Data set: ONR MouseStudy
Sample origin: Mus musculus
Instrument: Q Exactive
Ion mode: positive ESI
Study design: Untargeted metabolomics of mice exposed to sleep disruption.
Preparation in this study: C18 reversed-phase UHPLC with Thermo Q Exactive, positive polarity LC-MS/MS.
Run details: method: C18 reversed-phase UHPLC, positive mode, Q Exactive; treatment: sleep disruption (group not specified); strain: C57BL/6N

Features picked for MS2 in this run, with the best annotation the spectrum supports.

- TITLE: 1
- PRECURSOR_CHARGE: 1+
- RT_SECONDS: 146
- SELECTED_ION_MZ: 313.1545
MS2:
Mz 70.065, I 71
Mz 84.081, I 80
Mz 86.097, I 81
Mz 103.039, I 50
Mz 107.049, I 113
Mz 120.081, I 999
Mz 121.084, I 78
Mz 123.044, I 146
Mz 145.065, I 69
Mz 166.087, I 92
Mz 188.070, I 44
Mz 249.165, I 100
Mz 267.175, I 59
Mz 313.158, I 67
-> Phe-Phe, NC(Cc1ccccc1)C(=O)NC(Cc1ccccc1)C(=O)O or a close isomer (C18H20N2O3, [M+H]+).
Peak formulas, by exact mass: 70.065 C4H8N+; 84.081 C5H10N+; 86.097 C5H12N+; 103.039 C4H7O3+; 107.049 C7H7O+; 120.081 C8H10N+ (loss of C10H11NO3); 123.044 C7H7O2+ (loss of C11H14N2O); 145.065 C10H9O+ (loss of C8H12N2O2); 166.087 C9H12NO2+ (loss of C9H9NO); 188.070 C11H10NO2+ (loss of C7H11NO); 313.158 C18H21N2O3+ precursor
Candidates for C18H20N2O3 [M+H]+, with the chance of each: Phe-Phe, NC(Cc1ccccc1)C(=O)NC(Cc1ccccc1)C(=O)O (1.00); something else (0.00)

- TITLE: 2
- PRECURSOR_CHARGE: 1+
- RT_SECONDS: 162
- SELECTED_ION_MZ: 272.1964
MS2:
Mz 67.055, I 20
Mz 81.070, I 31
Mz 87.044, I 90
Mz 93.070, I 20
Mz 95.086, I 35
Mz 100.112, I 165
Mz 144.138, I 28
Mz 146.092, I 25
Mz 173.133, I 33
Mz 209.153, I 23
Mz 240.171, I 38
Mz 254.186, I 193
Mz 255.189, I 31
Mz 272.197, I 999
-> Tentative composition C13H26N3O3+.
Peak formulas, by exact mass: 67.055 C5H7+; 81.070 C6H9+ (loss of C7H17N3O3); 87.044 C4H7O2+ (loss of C9H19N3O); 93.070 C7H9+ (loss of C6H17N3O3); 95.086 C7H11+ (loss of C6H15N3O3); 100.112 C6H14N+ (loss of C7H12N2O3); 144.138 C8H18NO+ (loss of C5H8N2O2); 146.092 C5H12N3O2+ (loss of C8H14O); 240.171 C12H22N3O2+ (loss of CH4O); 254.186 C13H24N3O2+ (loss of H2O); 272.197 C13H26N3O3+ precursor

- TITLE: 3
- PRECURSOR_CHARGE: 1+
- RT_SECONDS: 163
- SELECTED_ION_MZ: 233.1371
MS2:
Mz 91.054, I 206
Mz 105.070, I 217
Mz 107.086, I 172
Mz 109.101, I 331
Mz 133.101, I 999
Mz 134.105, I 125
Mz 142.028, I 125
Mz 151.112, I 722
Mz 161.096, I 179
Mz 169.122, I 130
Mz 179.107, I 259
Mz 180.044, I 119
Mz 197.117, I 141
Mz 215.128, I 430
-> Ion C11H21O5+, likely [M+H]+ of C11H20O5; structure open.
Peak formulas, by exact mass: 91.054 C7H7+ (loss of C4H14O5); 105.070 C8H9+ (loss of C3H12O5); 107.086 C8H11+ (loss of C3H10O5); 109.101 C8H13+ (loss of C3H8O5); 151.112 C10H15O+ (loss of CH6O4); 161.096 C11H13O+ (loss of H8O4); 169.122 C10H17O2+ (loss of CH2O2 + H2O); 179.107 C11H15O2+ (loss of 3 H2O); 197.117 C11H17O3+ (loss of 2 H2O); 215.128 C11H19O4+ (loss of H2O)
Candidates for C11H20O5 [M+H]+, with the chance of each: 3-hydroxyundecanedioic acid, O=C(O)CCCCCCCC(O)CC(=O)O (0.23); something else (0.77)

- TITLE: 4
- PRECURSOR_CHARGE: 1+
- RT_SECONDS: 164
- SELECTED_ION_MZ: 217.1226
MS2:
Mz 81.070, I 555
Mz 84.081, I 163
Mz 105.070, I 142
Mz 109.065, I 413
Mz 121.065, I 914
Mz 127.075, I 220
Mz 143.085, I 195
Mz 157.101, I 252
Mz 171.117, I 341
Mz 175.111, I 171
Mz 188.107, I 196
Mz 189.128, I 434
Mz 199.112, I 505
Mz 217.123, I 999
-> Precursor ion composition C14H17O2+; no structure assigned.
Peak formulas, by exact mass: 81.070 C6H9+ (loss of C8H8O2); 105.070 C8H9+ (loss of C6H8O2); 109.065 C7H9O+ (loss of C7H8O); 121.065 C8H9O+ (loss of C6H8O); 127.075 C7H11O2+ (loss of C7H6); 143.085 C11H11+ (loss of C3H6O2); 157.101 C12H13+ (loss of C2H4O2); 171.117 C13H15+ (loss of CH2O2); 175.111 C12H15O+ (loss of C2H2O); 189.128 C13H17O+ (loss of CO); 199.112 C14H15O+ (loss of H2O); 217.123 C14H17O2+ precursor

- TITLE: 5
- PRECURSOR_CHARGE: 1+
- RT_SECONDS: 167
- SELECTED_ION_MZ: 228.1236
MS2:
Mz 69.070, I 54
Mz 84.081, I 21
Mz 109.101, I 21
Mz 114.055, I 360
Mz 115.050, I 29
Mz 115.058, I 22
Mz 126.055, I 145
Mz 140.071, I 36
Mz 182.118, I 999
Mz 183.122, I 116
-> Ion C11H18NO4+, likely [M+H]+ of C11H17NO4; structure open.
Peak formulas, by exact mass: 69.070 C5H9+ (loss of C6H9NO4); 114.055 C5H8NO2+ (loss of C6H10O2); 126.055 C6H8NO2+ (loss of C5H10O2); 182.118 C10H16NO2+ (loss of CH2O2)
Candidates for C11H17NO4 [M+H]+, with the chance of each: 2-(2,6-dioxopiperidin-1-yl)-4-methylpentanoic acid, CC(C)CC(C(=O)O)N1C(=O)CCCC1=O (0.15); 2-(2,6-dioxopiperidin-1-yl)-3-methylpentanoic acid, CCC(C)C(C(=O)O)N1C(=O)CCCC1=O (0.14); 2-(2,6-dioxopiperidin-1-yl)hexanoic acid, CCCCC(C(=O)O)N1C(=O)CCCC1=O (0.08); something else (0.63)

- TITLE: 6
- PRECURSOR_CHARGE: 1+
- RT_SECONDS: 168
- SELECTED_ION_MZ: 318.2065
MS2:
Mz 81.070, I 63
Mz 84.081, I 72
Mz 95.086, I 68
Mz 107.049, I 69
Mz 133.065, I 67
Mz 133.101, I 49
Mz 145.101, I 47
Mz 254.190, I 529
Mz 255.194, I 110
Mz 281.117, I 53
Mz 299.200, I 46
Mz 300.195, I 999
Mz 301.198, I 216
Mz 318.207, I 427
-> Composition C19H28NO3+; not identified further.
Peak formulas, by exact mass: 81.070 C6H9+; 84.081 C5H10N+; 95.086 C7H11+; 107.049 C7H7O+; 133.065 C9H9O+ (loss of C10H19NO2); 145.101 C11H13+ (loss of C8H15NO3); 254.190 C18H24N+ (loss of CH2O2 + H2O); 300.195 C19H26NO2+ (loss of H2O); 318.207 C19H28NO3+ precursor

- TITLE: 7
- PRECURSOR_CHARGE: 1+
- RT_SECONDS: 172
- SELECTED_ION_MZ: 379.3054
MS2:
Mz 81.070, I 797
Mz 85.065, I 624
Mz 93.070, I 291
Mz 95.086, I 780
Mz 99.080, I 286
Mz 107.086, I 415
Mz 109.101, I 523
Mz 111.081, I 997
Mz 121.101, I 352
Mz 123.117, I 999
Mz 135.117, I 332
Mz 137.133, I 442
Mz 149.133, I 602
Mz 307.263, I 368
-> Ion C20H43O6+, likely [M+H]+ of C20H42O6; structure open.
Peak formulas, by exact mass: 81.070 C6H9+; 85.065 C5H9O+; 93.070 C7H9+; 95.086 C7H11+; 99.080 C6H11O+; 107.086 C8H11+; 109.101 C8H13+; 111.081 C7H11O+; 123.117 C9H15+; 135.117 C10H15+; 137.133 C10H17+; 149.133 C11H17+; 307.263 C20H35O2+ (loss of H8O4)

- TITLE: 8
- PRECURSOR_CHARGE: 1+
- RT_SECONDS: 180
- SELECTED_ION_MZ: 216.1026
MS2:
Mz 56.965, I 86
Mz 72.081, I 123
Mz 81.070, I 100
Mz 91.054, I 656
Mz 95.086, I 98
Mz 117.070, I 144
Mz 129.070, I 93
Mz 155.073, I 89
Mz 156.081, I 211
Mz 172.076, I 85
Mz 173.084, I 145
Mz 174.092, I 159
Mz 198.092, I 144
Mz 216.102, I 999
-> Composition C13H14NO2+; not identified further.
Peak formulas, by exact mass: 81.070 C6H9+ (loss of C7H5NO2); 91.054 C7H7+ (loss of C6H7NO2); 95.086 C7H11+ (loss of C6H3NO2); 117.070 C9H9+ (loss of C4H5NO2); 129.070 C10H9+ (loss of C3H5NO2); 155.073 C11H9N+•; 156.081 C11H10N+ (loss of C2H4O2); 172.076 C11H10NO+ (loss of C2H4O); 173.084 C11H11NO+•; 174.092 C11H12NO+ (loss of C2H2O); 198.092 C13H12NO+ (loss of H2O); 216.102 C13H14NO2+ precursor

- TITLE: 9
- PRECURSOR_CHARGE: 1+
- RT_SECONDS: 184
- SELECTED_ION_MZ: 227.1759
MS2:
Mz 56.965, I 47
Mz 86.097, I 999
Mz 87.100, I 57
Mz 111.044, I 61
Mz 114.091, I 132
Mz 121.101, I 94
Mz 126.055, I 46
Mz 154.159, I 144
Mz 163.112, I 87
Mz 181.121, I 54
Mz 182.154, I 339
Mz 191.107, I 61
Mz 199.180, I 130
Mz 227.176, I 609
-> Ion C12H23N2O2+, likely [M+H]+ of C12H22N2O2; structure open.
Peak formulas, by exact mass: 86.097 C5H12N+ (loss of C7H11NO2); 111.044 C6H7O2+ (loss of C6H16N2); 114.091 C6H12NO+ (loss of C6H11NO); 126.055 C6H8NO2+ (loss of C6H15N); 154.159 C10H20N+ (loss of C2H3NO2); 163.112 C11H15O+ (loss of CH8N2O); 182.154 C11H20NO+ (loss of CH3NO); 199.180 C11H23N2O+ (loss of CO); 227.176 C12H23N2O2+ precursor
Candidates for C12H22N2O2 [M+H]+, with the chance of each: Cyclo(L-leucyl-leucyl), CC(C)CC1NC(=O)C(CC(C)C)NC1=O (0.51); Cyclo-(Leu-Ile), CCC(C)C1N=C(O)C(CC(C)C)N=C1O (0.04); something else (0.45)

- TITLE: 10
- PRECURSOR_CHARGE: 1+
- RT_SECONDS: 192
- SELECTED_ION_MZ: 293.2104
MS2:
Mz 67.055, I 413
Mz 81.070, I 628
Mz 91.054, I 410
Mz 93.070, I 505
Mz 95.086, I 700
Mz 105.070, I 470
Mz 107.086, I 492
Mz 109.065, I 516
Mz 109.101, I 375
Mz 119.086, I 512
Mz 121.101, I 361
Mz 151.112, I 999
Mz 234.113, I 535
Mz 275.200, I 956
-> No annotation.

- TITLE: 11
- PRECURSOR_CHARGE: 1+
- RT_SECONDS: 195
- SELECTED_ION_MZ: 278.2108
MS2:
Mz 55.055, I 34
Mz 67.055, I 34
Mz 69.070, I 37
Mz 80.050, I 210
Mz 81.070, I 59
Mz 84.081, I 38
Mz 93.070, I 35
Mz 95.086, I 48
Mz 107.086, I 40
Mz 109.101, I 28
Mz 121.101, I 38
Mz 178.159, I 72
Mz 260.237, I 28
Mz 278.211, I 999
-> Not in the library, but it fragments like FA 18:4 offset by +0.9952 = +N -CH. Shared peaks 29, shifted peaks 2. Likely C17H27NO2, observed as [M+H]+. Treat the relationship as a lead only.
Peak formulas, by exact mass: 55.055 C4H7+; 67.055 C5H7+; 69.070 C5H9+; 80.050 C5H6N+ (loss of C12H22O2); 81.070 C6H9+ (loss of C11H19NO2); 84.081 C5H10N+ (loss of C12H18O2); 93.070 C7H9+ (loss of C10H19NO2); 95.086 C7H11+ (loss of C10H17NO2); 107.086 C8H11+ (loss of C9H17NO2); 109.101 C8H13+ (loss of C9H15NO2); 278.211 C17H28NO2+ precursor

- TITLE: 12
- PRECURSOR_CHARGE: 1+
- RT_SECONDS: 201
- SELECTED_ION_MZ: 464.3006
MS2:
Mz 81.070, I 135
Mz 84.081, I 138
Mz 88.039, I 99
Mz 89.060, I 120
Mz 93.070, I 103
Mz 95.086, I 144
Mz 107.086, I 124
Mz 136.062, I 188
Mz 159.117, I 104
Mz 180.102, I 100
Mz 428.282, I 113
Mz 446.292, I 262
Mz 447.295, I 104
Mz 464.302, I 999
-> Composition C26H42NO6+; not identified further.
Peak formulas, by exact mass: 81.070 C6H9+; 84.081 C5H10N+; 88.039 C3H6NO2+; 93.070 C7H9+; 95.086 C7H11+; 107.086 C8H11+; 159.117 C12H15+; 180.102 C10H14NO2+; 428.282 C26H38NO4+ (loss of 2 H2O); 446.292 C26H40NO5+ (loss of H2O); 464.302 C26H42NO6+ precursor

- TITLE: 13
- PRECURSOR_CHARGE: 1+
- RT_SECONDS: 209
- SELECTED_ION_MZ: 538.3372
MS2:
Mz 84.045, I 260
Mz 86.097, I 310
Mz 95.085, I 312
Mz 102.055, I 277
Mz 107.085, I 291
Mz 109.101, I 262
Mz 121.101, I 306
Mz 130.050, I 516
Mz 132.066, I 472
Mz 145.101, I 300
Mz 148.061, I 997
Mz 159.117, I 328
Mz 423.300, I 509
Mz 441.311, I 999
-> Ion C29H48NO8+, likely [M+H]+ of C29H47NO8; structure open.
Peak formulas, by exact mass: 84.045 C4H6NO+; 86.097 C5H12N+; 95.085 C7H11+; 102.055 C4H8NO2+; 107.085 C8H11+; 109.101 C8H13+; 130.050 C5H8NO3+; 132.066 C5H10NO3+; 145.101 C11H13+; 148.061 C5H10NO4+; 159.117 C12H15+; 423.300 C24H41NO5+•; 441.311 C24H43NO6+•

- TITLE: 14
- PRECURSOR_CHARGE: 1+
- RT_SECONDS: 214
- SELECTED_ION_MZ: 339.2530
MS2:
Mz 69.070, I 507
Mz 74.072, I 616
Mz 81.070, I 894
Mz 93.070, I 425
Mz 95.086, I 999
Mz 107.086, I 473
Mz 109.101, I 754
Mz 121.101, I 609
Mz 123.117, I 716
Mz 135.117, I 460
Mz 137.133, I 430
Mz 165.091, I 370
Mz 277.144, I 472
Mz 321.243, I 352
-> Ion C20H35O4+, likely [M+H]+ of C20H34O4; structure open.
Peak formulas, by exact mass: 69.070 C5H9+; 81.070 C6H9+; 93.070 C7H9+; 95.086 C7H11+; 107.086 C8H11+; 109.101 C8H13+; 123.117 C9H15+; 135.117 C10H15+; 137.133 C10H17+; 165.091 C10H13O2+ (loss of C10H22O2); 321.243 C20H33O3+ (loss of H2O)

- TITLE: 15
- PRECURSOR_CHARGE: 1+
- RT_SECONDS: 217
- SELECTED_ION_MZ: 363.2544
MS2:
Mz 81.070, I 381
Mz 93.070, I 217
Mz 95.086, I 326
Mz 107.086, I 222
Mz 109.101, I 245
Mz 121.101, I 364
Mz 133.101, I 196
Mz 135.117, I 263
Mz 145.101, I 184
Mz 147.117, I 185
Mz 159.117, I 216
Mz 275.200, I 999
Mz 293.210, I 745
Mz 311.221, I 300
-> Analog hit: FA 18:2;O3 | [M+H-2H2O]+ | delta +70.0419 | +C4H6O. (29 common, 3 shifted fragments) That gives C22H35O4+. The scaffold is a hypothesis.
Peak formulas, by exact mass: 81.070 C6H9+; 93.070 C7H9+; 95.086 C7H11+; 107.086 C8H11+; 109.101 C8H13+; 135.117 C10H15+; 145.101 C11H13+; 147.117 C11H15+; 159.117 C12H15+; 275.200 C18H27O2+ (loss of C4H8O2); 293.210 C18H29O3+ (loss of C4H6O)

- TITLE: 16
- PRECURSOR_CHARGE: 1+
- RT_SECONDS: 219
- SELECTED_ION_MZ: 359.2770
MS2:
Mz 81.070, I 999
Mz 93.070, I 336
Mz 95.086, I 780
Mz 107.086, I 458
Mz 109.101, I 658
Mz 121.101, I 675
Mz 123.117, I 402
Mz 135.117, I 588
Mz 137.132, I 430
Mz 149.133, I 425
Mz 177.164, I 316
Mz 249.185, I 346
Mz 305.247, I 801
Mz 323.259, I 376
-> Ion C20H39O5+, likely [M+H]+ of C20H38O5; structure open.
Peak formulas, by exact mass: 81.070 C6H9+; 93.070 C7H9+; 95.086 C7H11+; 107.086 C8H11+; 109.101 C8H13+; 123.117 C9H15+; 135.117 C10H15+; 137.132 C10H17+; 149.133 C11H17+; 177.164 C13H21+ (loss of C7H18O5); 305.247 C20H33O2+ (loss of 3 H2O); 323.259 C20H35O3+ (loss of 2 H2O)

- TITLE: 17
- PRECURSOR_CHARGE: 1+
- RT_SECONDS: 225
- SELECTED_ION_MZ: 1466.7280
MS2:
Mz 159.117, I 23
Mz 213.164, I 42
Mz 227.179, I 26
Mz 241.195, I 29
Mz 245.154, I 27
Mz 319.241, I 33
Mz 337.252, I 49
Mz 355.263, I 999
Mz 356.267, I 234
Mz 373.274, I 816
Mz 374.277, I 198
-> Unassigned.

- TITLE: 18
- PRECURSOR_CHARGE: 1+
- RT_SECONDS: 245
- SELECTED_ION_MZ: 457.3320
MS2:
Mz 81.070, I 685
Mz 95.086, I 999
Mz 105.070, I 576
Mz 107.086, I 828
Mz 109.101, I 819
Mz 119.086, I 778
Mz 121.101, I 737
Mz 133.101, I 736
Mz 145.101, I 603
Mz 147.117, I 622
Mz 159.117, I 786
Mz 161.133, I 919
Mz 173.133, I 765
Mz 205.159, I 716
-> Level 3: related to the [M+H]+ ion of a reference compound, CC(C(O)C=CC(C)(C)O)C1CCC2(C)C3C(=O)C=C4C(CCC(O)C4(C)C)C3(C)CCC12C, with -CH4 (-16.0313 Da). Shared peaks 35, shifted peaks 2. So [M+H]+ of C29H44O4. The formula is firmer than the structure.
Peak formulas, by exact mass: 81.070 C6H9+; 95.086 C7H11+; 105.070 C8H9+; 107.086 C8H11+; 109.101 C8H13+; 119.086 C9H11+; 145.101 C11H13+; 147.117 C11H15+; 159.117 C12H15+; 161.133 C12H17+; 173.133 C13H17+; 205.159 C14H21O+

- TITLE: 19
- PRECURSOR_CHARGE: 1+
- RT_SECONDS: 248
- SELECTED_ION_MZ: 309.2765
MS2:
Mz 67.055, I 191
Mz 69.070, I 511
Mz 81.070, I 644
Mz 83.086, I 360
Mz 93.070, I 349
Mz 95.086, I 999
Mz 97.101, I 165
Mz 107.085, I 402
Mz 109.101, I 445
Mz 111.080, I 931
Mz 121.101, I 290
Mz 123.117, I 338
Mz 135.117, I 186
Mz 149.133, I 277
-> Composition C20H37O2+; not identified further. Class: Fatty Acyls.
Peak formulas, by exact mass: 67.055 C5H7+; 69.070 C5H9+; 81.070 C6H9+; 83.086 C6H11+; 93.070 C7H9+; 95.086 C7H11+; 97.101 C7H13+; 107.085 C8H11+; 109.101 C8H13+; 111.080 C7H11O+ (loss of C13H26O); 123.117 C9H15+ (loss of C11H22O2); 135.117 C10H15+ (loss of C10H22O2); 149.133 C11H17+ (loss of C9H20O2)

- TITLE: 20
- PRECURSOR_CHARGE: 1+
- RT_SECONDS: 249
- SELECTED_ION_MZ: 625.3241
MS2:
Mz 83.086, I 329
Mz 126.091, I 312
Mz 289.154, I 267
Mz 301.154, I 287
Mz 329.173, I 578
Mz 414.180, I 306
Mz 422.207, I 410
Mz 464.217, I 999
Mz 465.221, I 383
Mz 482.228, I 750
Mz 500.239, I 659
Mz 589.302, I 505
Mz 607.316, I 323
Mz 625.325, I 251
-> Ion C33H45N4O8+, likely [M+H]+ of C33H44N4O8; structure open.
Peak formulas, by exact mass: 83.086 C6H11+; 126.091 C7H12NO+; 289.154 C16H21N2O3+; 301.154 C17H21N2O3+; 329.173 C15H25N2O6+; 422.207 C24H28N3O4+; 464.217 C26H30N3O5+ (loss of C7H15NO3); 482.228 C26H32N3O6+ (loss of C7H13NO2); 500.239 C26H34N3O7+ (loss of C7H11NO); 589.302 C33H41N4O6+ (loss of 2 H2O); 607.316 C33H43N4O7+ (loss of H2O); 625.325 C33H45N4O8+ precursor
